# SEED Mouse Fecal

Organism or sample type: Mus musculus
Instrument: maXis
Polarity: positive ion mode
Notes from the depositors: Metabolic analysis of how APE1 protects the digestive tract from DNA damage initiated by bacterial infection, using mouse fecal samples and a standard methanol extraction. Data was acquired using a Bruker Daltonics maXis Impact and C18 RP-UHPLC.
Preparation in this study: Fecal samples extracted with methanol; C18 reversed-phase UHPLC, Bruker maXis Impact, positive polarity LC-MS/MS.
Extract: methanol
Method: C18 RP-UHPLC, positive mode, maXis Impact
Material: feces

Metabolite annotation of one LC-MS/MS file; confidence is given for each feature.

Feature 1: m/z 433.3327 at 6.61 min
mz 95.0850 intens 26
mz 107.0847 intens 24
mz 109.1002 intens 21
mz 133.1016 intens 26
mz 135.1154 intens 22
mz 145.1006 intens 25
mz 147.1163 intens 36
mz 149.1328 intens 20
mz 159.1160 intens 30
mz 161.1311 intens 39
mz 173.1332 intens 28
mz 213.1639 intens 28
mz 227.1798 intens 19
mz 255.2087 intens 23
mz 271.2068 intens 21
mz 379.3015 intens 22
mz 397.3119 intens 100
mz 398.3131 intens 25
The ion is C27H45O4+.

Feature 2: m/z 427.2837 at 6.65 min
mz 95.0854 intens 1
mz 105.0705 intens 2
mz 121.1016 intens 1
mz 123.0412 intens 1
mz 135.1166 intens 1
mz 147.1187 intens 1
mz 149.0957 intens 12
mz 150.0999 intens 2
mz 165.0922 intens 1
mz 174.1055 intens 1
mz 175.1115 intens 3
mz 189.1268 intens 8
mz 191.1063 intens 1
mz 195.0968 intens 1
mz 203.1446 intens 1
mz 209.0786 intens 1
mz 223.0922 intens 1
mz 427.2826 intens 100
[M+Na]+ of C25H40O4: methyl (3alpha)-3-hydroxy-12-oxocholan-24-oate, COC(=O)CCC(C)C1CCC2C3CCC4CC(O)CCC4(C)C3CC(=O)C12C, or an isomer much like it. Likely class: Steroids and steroid derivatives. This ion alone may not settle the call.

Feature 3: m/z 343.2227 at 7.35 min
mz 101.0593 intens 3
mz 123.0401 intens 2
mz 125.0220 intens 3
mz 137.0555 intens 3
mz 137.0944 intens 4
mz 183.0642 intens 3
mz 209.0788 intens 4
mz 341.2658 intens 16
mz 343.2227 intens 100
Unknown.

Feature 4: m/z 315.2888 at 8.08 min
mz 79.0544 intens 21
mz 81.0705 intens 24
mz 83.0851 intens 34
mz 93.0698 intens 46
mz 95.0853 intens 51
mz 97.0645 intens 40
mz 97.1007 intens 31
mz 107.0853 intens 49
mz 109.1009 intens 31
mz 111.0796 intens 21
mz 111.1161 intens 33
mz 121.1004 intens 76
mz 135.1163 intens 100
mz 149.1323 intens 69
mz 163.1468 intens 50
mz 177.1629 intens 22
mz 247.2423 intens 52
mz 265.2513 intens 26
Ion C19H39O3+, likely [M+H]+ of C19H38O3; structure open.

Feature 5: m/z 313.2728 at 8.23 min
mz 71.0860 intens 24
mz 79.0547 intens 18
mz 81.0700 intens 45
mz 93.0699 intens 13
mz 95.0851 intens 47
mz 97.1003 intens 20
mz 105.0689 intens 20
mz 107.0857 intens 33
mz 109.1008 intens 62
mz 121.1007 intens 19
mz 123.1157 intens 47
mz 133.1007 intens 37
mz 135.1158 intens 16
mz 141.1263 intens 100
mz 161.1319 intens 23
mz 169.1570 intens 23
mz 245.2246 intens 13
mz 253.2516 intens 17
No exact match. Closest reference: FA 18:1;O2 ([M+H-H2O]+ 297.2424), shifted by +16.0313 (+CH4). Ion formula C19H37O3+. Treat the relationship as a lead only.
